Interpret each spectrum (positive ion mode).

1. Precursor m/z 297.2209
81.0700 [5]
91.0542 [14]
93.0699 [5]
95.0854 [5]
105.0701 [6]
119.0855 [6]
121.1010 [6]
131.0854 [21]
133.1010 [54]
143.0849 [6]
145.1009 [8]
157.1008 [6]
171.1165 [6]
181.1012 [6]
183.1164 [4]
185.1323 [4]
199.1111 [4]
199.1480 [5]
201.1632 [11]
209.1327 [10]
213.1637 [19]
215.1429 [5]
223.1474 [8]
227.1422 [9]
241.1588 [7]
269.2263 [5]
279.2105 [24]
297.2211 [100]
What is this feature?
The ion is C21H29O+. Retention 392 s.
Assigned peaks: 297.2211: C21H29O+ precursor | 279.2105: C21H27+ | 269.2263: C20H29+ | 241.1588: C17H21O+ | 227.1422: C16H19O+ | 223.1474: C17H19+ | 215.1429: C15H19O+ | 213.1637: C16H21+ | 209.1327: C16H17+ | 201.1632: C15H21+ | 199.1480: C15H19+ | 199.1111: C14H15O+ | 185.1323: C14H17+ | 183.1164: C14H15+ | 181.1012: C14H13+ | 171.1165: C13H15+ | 157.1008: C12H13+ | 145.1009: C11H13+ | 143.0849: C11H11+ | 133.1010: C10H13+ | 131.0854: C10H11+ | 121.1010: C9H13+ | 119.0855: C9H11+ | 105.0701: C8H9+ | 95.0854: C7H11+ | 93.0699: C7H9+ | 91.0542: C7H7+ | 81.0700: C6H9+

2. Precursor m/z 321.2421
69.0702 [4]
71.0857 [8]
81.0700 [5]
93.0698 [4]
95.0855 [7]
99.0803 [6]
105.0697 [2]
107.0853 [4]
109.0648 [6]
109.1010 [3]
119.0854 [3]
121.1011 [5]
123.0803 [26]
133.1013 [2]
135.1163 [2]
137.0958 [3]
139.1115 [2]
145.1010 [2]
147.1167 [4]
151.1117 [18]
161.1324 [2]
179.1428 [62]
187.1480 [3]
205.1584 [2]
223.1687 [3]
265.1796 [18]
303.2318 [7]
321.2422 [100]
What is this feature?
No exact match. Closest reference: FA 18:3;O ([M+H]+ 295.2268), shifted by +26.0157 (+C2H2). So [M+H]+ of C20H32O3. Treat the relationship as a lead only. Retention 385 s.
Assigned peaks: 321.2422: C20H33O3+ precursor | 303.2318: C20H31O2+ | 205.1584: C14H21O+ | 187.1480: C14H19+ | 179.1428: C12H19O+ | 161.1324: C12H17+ | 151.1117: C10H15O+ | 147.1167: C11H15+ | 145.1010: C11H13+ | 137.0958: C9H13O+ | 135.1163: C10H15+ | 133.1013: C10H13+ | 123.0803: C8H11O+ | 121.1011: C9H13+ | 119.0854: C9H11+ | 109.1010: C8H13+ | 109.0648: C7H9O+ | 107.0853: C8H11+ | 105.0697: C8H9+ | 99.0803: C6H11O+ | 95.0855: C7H11+ | 93.0698: C7H9+ | 81.0700: C6H9+ | 71.0857: C5H11+ | 69.0702: C5H9+

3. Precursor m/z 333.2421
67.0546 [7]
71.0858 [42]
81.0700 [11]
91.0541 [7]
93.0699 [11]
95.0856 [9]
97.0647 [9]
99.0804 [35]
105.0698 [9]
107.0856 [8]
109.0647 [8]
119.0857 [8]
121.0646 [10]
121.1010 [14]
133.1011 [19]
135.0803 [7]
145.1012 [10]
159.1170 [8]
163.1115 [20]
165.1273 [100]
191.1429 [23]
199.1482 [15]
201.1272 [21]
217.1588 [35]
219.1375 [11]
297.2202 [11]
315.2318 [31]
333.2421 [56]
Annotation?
The ion is C21H33O3+. Retention 387 s.
Assigned peaks: 333.2421: C21H33O3+ precursor | 315.2318: C21H31O2+ | 297.2202: C21H29O+ | 219.1375: C14H19O2+ | 217.1588: C15H21O+ | 201.1272: C14H17O+ | 199.1482: C15H19+ | 191.1429: C13H19O+ | 165.1273: C11H17O+ | 163.1115: C11H15O+ | 159.1170: C12H15+ | 145.1012: C11H13+ | 135.0803: C9H11O+ | 133.1011: C10H13+ | 121.1010: C9H13+ | 121.0646: C8H9O+ | 119.0857: C9H11+ | 109.0647: C7H9O+ | 107.0856: C8H11+ | 105.0698: C8H9+ | 99.0804: C6H11O+ | 97.0647: C6H9O+ | 95.0856: C7H11+ | 93.0699: C7H9+ | 91.0541: C7H7+ | 81.0700: C6H9+ | 71.0858: C5H11+ | 67.0546: C5H7+

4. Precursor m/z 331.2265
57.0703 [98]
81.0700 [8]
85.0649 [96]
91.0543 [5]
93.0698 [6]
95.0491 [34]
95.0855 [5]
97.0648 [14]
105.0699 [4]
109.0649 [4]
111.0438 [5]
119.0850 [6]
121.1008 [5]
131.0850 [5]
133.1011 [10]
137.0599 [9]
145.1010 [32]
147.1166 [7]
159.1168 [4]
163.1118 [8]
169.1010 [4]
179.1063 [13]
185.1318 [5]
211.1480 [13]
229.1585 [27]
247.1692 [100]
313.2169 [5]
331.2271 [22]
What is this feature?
Tentative composition C21H31O3+. May be an in-source fragment. Retention 405 s.
Assigned peaks: 331.2271: C21H31O3+ precursor | 313.2169: C21H29O2+ | 247.1692: C16H23O2+ | 229.1585: C16H21O+ | 211.1480: C16H19+ | 185.1318: C14H17+ | 179.1063: C11H15O2+ | 163.1118: C11H15O+ | 147.1166: C11H15+ | 145.1010: C11H13+ | 137.0599: C8H9O2+ | 133.1011: C10H13+ | 131.0850: C10H11+ | 121.1008: C9H13+ | 119.0850: C9H11+ | 111.0438: C6H7O2+ | 109.0649: C7H9O+ | 97.0648: C6H9O+ | 95.0855: C7H11+ | 95.0491: C6H7O+ | 93.0698: C7H9+ | 91.0543: C7H7+ | 85.0649: C5H9O+ | 81.0700: C6H9+ | 57.0703: C4H9+

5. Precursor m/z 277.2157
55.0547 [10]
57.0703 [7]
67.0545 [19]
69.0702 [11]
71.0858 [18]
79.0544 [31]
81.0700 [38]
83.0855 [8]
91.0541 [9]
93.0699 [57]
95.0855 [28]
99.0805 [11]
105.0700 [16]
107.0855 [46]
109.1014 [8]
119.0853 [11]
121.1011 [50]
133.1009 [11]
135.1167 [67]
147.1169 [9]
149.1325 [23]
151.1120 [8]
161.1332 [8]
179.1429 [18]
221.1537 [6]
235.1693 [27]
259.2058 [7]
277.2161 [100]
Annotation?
The ion is C18H29O2+. Retention 391 s.
Assigned peaks: 277.2161: C18H29O2+ precursor | 259.2058: C18H27O+ | 235.1693: C15H23O2+ | 221.1537: C14H21O2+ | 179.1429: C12H19O+ | 161.1332: C12H17+ | 151.1120: C10H15O+ | 149.1325: C11H17+ | 147.1169: C11H15+ | 135.1167: C10H15+ | 133.1009: C10H13+ | 121.1011: C9H13+ | 119.0853: C9H11+ | 109.1014: C8H13+ | 107.0855: C8H11+ | 105.0700: C8H9+ | 99.0805: C6H11O+ | 95.0855: C7H11+ | 93.0699: C7H9+ | 91.0541: C7H7+ | 83.0855: C6H11+ | 81.0700: C6H9+ | 79.0544: C6H7+ | 71.0858: C5H11+ | 69.0702: C5H9+ | 67.0545: C5H7+ | 57.0703: C4H9+ | 55.0547: C4H7+

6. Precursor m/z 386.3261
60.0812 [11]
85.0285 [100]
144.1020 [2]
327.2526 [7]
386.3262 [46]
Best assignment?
Level 3: CAR 15:0 | C22H43NO4 | [M+H]+. The spectrum gives chain length, not branching or attachment site. Retention 404 s.
Assigned peaks: 386.3262: C22H44NO4+ precursor | 327.2526: C19H35O4+ | 85.0285: C4H5O2+ | 60.0812: C3H10N+

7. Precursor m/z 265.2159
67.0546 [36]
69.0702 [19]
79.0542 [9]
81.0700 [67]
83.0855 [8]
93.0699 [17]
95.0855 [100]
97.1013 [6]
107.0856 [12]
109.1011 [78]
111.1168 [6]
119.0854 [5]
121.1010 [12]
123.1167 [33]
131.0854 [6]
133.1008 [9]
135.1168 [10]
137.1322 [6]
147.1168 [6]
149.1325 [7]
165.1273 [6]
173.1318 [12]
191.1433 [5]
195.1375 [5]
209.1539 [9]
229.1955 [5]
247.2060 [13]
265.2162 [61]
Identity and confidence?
The ion is C17H29O2+. Retention 389 s.
Assigned peaks: 265.2162: C17H29O2+ precursor | 247.2060: C17H27O+ | 229.1955: C17H25+ | 209.1539: C13H21O2+ | 195.1375: C12H19O2+ | 191.1433: C13H19O+ | 165.1273: C11H17O+ | 149.1325: C11H17+ | 147.1168: C11H15+ | 137.1322: C10H17+ | 135.1168: C10H15+ | 133.1008: C10H13+ | 131.0854: C10H11+ | 123.1167: C9H15+ | 121.1010: C9H13+ | 119.0854: C9H11+ | 111.1168: C8H15+ | 109.1011: C8H13+ | 107.0856: C8H11+ | 97.1013: C7H13+ | 95.0855: C7H11+ | 93.0699: C7H9+ | 83.0855: C6H11+ | 81.0700: C6H9+ | 79.0542: C6H7+ | 69.0702: C5H9+ | 67.0546: C5H7+

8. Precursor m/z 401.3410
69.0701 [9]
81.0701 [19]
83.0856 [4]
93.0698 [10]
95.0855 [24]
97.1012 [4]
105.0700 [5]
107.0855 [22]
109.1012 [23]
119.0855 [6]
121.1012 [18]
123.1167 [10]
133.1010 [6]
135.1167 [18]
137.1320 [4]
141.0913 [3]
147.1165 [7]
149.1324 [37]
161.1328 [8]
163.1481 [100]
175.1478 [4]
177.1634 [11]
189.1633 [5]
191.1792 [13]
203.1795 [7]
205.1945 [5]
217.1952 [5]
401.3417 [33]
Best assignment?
The ion is C27H45O2+. Retention 398 s.
Assigned peaks: 401.3417: C27H45O2+ precursor | 217.1952: C16H25+ | 205.1945: C15H25+ | 203.1795: C15H23+ | 191.1792: C14H23+ | 189.1633: C14H21+ | 177.1634: C13H21+ | 163.1481: C12H19+ | 161.1328: C12H17+ | 149.1324: C11H17+ | 147.1165: C11H15+ | 137.1320: C10H17+ | 135.1167: C10H15+ | 133.1010: C10H13+ | 123.1167: C9H15+ | 121.1012: C9H13+ | 119.0855: C9H11+ | 109.1012: C8H13+ | 107.0855: C8H11+ | 105.0700: C8H9+ | 97.1012: C7H13+ | 95.0855: C7H11+ | 93.0698: C7H9+ | 83.0856: C6H11+ | 81.0701: C6H9+ | 69.0701: C5H9+

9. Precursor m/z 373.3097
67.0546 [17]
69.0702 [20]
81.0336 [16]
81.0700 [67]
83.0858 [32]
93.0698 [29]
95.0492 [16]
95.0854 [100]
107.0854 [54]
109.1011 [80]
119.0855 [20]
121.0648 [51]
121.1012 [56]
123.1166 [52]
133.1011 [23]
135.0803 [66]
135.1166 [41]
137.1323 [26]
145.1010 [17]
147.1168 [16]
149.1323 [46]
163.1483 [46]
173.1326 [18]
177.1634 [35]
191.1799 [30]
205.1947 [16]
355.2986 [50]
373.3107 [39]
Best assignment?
The ion is C25H41O2+. Class: Prenol lipids. Retention 384 s.
Assigned peaks: 373.3107: C25H41O2+ precursor | 355.2986: C25H39O+ | 205.1947: C15H25+ | 191.1799: C14H23+ | 177.1634: C13H21+ | 173.1326: C13H17+ | 163.1483: C12H19+ | 149.1323: C11H17+ | 147.1168: C11H15+ | 145.1010: C11H13+ | 137.1323: C10H17+ | 135.1166: C10H15+ | 135.0803: C9H11O+ | 133.1011: C10H13+ | 123.1166: C9H15+ | 121.1012: C9H13+ | 121.0648: C8H9O+ | 119.0855: C9H11+ | 109.1011: C8H13+ | 107.0854: C8H11+ | 95.0854: C7H11+ | 95.0492: C6H7O+ | 93.0698: C7H9+ | 83.0858: C6H11+ | 81.0700: C6H9+ | 81.0336: C5H5O+ | 69.0702: C5H9+ | 67.0546: C5H7+

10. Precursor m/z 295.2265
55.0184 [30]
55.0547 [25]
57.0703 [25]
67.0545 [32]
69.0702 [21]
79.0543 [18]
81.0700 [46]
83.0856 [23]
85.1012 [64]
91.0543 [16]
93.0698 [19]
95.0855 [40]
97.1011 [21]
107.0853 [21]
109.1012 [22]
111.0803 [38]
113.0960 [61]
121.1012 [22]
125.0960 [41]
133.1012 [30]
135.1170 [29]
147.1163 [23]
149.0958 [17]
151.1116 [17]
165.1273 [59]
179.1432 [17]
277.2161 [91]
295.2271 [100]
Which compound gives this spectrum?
The ion is C18H31O3+. Retention 388 s.
Candidates for C18H30O3 [M+H]+, with the chance of each: 8-(5-hexylfuran-2-yl)octanoic acid, CCCCCCc1ccc(CCCCCCCC(=O)O)o1 (23%) | not listed (77%)
Assigned peaks: 295.2271: C18H31O3+ precursor | 277.2161: C18H29O2+ | 179.1432: C12H19O+ | 165.1273: C11H17O+ | 151.1116: C10H15O+ | 149.0958: C10H13O+ | 147.1163: C11H15+ | 135.1170: C10H15+ | 133.1012: C10H13+ | 125.0960: C8H13O+ | 121.1012: C9H13+ | 113.0960: C7H13O+ | 111.0803: C7H11O+ | 109.1012: C8H13+ | 107.0853: C8H11+ | 97.1011: C7H13+ | 95.0855: C7H11+ | 93.0698: C7H9+ | 91.0543: C7H7+ | 85.1012: C6H13+ | 83.0856: C6H11+ | 81.0700: C6H9+ | 79.0543: C6H7+ | 69.0702: C5H9+ | 67.0545: C5H7+ | 57.0703: C4H9+ | 55.0547: C4H7+ | 55.0184: C3H3O+

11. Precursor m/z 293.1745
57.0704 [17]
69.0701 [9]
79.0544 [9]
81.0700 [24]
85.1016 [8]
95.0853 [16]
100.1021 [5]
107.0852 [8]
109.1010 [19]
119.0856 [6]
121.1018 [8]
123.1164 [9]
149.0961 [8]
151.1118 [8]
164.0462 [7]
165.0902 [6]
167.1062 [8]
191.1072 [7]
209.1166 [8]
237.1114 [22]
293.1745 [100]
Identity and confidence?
The ion is C17H25O4+. Retention 395 s.
Assigned peaks: 293.1745: C17H25O4+ precursor | 237.1114: C13H17O4+ | 209.1166: C12H17O3+ | 191.1072: C12H15O2+ | 167.1062: C10H15O2+ | 165.0902: C10H13O2+ | 164.0462: C9H8O3+• | 151.1118: C10H15O+ | 149.0961: C10H13O+ | 123.1164: C9H15+ | 121.1018: C9H13+ | 119.0856: C9H11+ | 109.1010: C8H13+ | 107.0852: C8H11+ | 95.0853: C7H11+ | 85.1016: C6H13+ | 81.0700: C6H9+ | 79.0544: C6H7+ | 69.0701: C5H9+ | 57.0704: C4H9+

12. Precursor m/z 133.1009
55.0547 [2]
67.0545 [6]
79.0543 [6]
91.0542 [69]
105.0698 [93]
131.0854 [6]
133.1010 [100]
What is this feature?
The ion is C10H13+. Retention 392 s.
Assigned peaks: 133.1010: C10H13+ precursor | 105.0698: C8H9+ | 91.0542: C7H7+ | 79.0543: C6H7+ | 67.0545: C5H7+

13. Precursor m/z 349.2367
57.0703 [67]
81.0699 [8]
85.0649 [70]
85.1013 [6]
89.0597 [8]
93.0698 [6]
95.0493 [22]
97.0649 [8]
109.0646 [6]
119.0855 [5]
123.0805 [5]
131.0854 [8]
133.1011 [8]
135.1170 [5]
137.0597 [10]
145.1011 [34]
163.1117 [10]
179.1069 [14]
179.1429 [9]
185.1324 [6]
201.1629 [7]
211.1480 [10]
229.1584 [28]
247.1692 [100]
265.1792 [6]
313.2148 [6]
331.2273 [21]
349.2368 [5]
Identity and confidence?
The ion is C21H33O4+. Retention 406 s.
Assigned peaks: 349.2368: C21H33O4+ precursor | 331.2273: C21H31O3+ | 313.2148: C21H29O2+ | 265.1792: C16H25O3+ | 247.1692: C16H23O2+ | 229.1584: C16H21O+ | 201.1629: C15H21+ | 185.1324: C14H17+ | 179.1429: C12H19O+ | 179.1069: C11H15O2+ | 163.1117: C11H15O+ | 145.1011: C11H13+ | 137.0597: C8H9O2+ | 135.1170: C10H15+ | 133.1011: C10H13+ | 131.0854: C10H11+ | 123.0805: C8H11O+ | 119.0855: C9H11+ | 109.0646: C7H9O+ | 97.0649: C6H9O+ | 95.0493: C6H7O+ | 93.0698: C7H9+ | 85.1013: C6H13+ | 85.0649: C5H9O+ | 81.0699: C6H9+ | 57.0703: C4H9+

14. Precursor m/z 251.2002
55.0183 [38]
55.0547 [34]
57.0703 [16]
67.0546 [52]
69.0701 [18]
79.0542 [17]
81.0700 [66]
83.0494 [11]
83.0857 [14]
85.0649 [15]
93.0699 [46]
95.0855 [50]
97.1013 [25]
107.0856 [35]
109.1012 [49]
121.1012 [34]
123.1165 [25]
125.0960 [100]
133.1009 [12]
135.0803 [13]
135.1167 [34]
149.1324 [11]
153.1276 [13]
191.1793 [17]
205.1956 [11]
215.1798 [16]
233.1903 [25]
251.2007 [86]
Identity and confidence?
The ion is C16H27O2+. Retention 371 s.
Assigned peaks: 251.2007: C16H27O2+ precursor | 233.1903: C16H25O+ | 215.1798: C16H23+ | 205.1956: C15H25+ | 191.1793: C14H23+ | 153.1276: C10H17O+ | 149.1324: C11H17+ | 135.1167: C10H15+ | 135.0803: C9H11O+ | 133.1009: C10H13+ | 125.0960: C8H13O+ | 123.1165: C9H15+ | 121.1012: C9H13+ | 109.1012: C8H13+ | 107.0856: C8H11+ | 97.1013: C7H13+ | 95.0855: C7H11+ | 93.0699: C7H9+ | 85.0649: C5H9O+ | 83.0857: C6H11+ | 83.0494: C5H7O+ | 81.0700: C6H9+ | 79.0542: C6H7+ | 69.0701: C5H9+ | 67.0546: C5H7+ | 57.0703: C4H9+ | 55.0547: C4H7+ | 55.0183: C3H3O+

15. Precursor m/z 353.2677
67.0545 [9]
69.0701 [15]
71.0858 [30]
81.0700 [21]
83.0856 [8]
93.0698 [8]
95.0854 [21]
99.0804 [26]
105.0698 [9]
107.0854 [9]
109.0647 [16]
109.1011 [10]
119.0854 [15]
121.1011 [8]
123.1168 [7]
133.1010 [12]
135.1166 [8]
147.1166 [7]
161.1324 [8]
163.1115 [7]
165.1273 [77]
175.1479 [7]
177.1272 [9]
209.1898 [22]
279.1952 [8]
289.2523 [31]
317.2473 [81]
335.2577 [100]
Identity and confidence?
Level 3: related to FA 18:2;O, with +C3H4O (+56.0262 Da). Likely C21H36O4, observed as [M+H]+. The formula is firmer than the structure. Retention 405 s.
Assigned peaks: 335.2577: C21H35O3+ | 317.2473: C21H33O2+ | 289.2523: C20H33O+ | 177.1272: C12H17O+ | 165.1273: C11H17O+ | 163.1115: C11H15O+ | 161.1324: C12H17+ | 147.1166: C11H15+ | 135.1166: C10H15+ | 133.1010: C10H13+ | 123.1168: C9H15+ | 121.1011: C9H13+ | 119.0854: C9H11+ | 109.1011: C8H13+ | 107.0854: C8H11+ | 105.0698: C8H9+ | 99.0804: C6H11O+ | 95.0854: C7H11+ | 93.0698: C7H9+ | 83.0856: C6H11+ | 81.0700: C6H9+ | 71.0858: C5H11+ | 69.0701: C5H9+ | 67.0545: C5H7+

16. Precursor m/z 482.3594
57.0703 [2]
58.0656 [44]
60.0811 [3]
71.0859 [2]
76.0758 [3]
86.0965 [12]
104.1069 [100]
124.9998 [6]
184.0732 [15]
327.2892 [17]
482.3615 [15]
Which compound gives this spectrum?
C24H52NO6P, [M+H]+: LPC O-16:0 or an isomer (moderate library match). Branching and the place of the chain on the backbone are not determined. (ether lysophosphatidylcholine). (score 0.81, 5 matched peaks). Retention 389 s.
Assigned peaks: 482.3615: C24H53NO6P+ precursor | 184.0732: C5H15NO4P+ | 124.9998: C2H6O4P+ | 104.1069: C5H14NO+ | 86.0965: C5H12N+ | 71.0859: C5H11+ | 60.0811: C3H10N+ | 57.0703: C4H9+

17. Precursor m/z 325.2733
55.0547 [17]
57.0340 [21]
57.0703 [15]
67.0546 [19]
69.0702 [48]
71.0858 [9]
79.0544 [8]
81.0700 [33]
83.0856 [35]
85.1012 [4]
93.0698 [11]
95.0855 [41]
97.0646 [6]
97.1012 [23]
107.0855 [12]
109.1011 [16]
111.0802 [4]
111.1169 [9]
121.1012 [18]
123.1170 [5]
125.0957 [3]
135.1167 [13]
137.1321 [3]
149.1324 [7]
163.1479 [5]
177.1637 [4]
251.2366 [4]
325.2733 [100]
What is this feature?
Ion C20H37O3+, likely [M+H-H2O]+ of C20H38O4; structure open. Class: Glycerolipids. Retention 375 s.
Assigned peaks: 325.2733: C20H37O3+ precursor | 251.2366: C17H31O+ | 177.1637: C13H21+ | 163.1479: C12H19+ | 149.1324: C11H17+ | 137.1321: C10H17+ | 135.1167: C10H15+ | 125.0957: C8H13O+ | 123.1170: C9H15+ | 121.1012: C9H13+ | 111.1169: C8H15+ | 111.0802: C7H11O+ | 109.1011: C8H13+ | 107.0855: C8H11+ | 97.1012: C7H13+ | 97.0646: C6H9O+ | 95.0855: C7H11+ | 93.0698: C7H9+ | 85.1012: C6H13+ | 83.0856: C6H11+ | 81.0700: C6H9+ | 79.0544: C6H7+ | 71.0858: C5H11+ | 69.0702: C5H9+ | 67.0546: C5H7+ | 57.0703: C4H9+ | 57.0340: C3H5O+ | 55.0547: C4H7+

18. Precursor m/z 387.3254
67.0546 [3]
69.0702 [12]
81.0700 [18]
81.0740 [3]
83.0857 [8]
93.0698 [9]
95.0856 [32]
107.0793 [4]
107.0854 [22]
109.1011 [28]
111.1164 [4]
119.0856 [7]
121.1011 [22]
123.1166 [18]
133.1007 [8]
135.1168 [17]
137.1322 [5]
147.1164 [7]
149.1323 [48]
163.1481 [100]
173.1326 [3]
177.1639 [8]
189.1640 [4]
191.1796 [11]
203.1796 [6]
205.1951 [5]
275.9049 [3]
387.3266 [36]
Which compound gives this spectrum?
The ion is C26H43O2+. Class: Prenol lipids. Retention 374 s.
Assigned peaks: 387.3266: C26H43O2+ precursor | 205.1951: C15H25+ | 203.1796: C15H23+ | 191.1796: C14H23+ | 189.1640: C14H21+ | 177.1639: C13H21+ | 163.1481: C12H19+ | 149.1323: C11H17+ | 147.1164: C11H15+ | 137.1322: C10H17+ | 135.1168: C10H15+ | 133.1007: C10H13+ | 123.1166: C9H15+ | 121.1011: C9H13+ | 119.0856: C9H11+ | 111.1164: C8H15+ | 109.1011: C8H13+ | 107.0854: C8H11+ | 95.0856: C7H11+ | 93.0698: C7H9+ | 83.0857: C6H11+ | 81.0700: C6H9+ | 69.0702: C5H9+

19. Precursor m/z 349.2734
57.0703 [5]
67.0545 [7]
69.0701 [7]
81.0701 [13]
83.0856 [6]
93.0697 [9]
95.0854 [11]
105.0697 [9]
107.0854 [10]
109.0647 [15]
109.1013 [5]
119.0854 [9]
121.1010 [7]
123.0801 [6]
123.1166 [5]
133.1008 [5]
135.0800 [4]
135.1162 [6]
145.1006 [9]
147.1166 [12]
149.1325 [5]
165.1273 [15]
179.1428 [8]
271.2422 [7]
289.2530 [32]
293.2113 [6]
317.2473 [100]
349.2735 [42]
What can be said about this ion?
The ion is C22H37O3+. Retention 403 s.
Assigned peaks: 349.2735: C22H37O3+ precursor | 317.2473: C21H33O2+ | 293.2113: C18H29O3+ | 289.2530: C20H33O+ | 271.2422: C20H31+ | 179.1428: C12H19O+ | 165.1273: C11H17O+ | 149.1325: C11H17+ | 147.1166: C11H15+ | 145.1006: C11H13+ | 135.1162: C10H15+ | 135.0800: C9H11O+ | 133.1008: C10H13+ | 123.1166: C9H15+ | 123.0801: C8H11O+ | 121.1010: C9H13+ | 119.0854: C9H11+ | 109.1013: C8H13+ | 109.0647: C7H9O+ | 107.0854: C8H11+ | 105.0697: C8H9+ | 95.0854: C7H11+ | 93.0697: C7H9+ | 83.0856: C6H11+ | 81.0701: C6H9+ | 69.0701: C5H9+ | 67.0545: C5H7+ | 57.0703: C4H9+

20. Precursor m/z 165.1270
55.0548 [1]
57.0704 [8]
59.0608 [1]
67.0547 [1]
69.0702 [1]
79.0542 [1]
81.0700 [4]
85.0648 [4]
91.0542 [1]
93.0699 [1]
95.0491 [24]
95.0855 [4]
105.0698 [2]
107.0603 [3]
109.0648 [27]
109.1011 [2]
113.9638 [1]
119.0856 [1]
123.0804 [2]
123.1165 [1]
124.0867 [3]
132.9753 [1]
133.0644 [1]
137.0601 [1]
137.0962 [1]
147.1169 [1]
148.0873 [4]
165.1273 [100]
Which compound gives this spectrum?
The ion is C11H17O+. Retention 391 s.
Assigned peaks: 165.1273: C11H17O+ precursor | 123.0804: C8H11O+ | 109.1011: C8H13+ | 109.0648: C7H9O+ | 105.0698: C8H9+ | 95.0855: C7H11+ | 95.0491: C6H7O+ | 93.0699: C7H9+ | 85.0648: C5H9O+ | 81.0700: C6H9+ | 69.0702: C5H9+ | 67.0547: C5H7+ | 57.0704: C4H9+

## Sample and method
Source given for the study: environmental samples
Mass spectrometer: Q Exactive
Sample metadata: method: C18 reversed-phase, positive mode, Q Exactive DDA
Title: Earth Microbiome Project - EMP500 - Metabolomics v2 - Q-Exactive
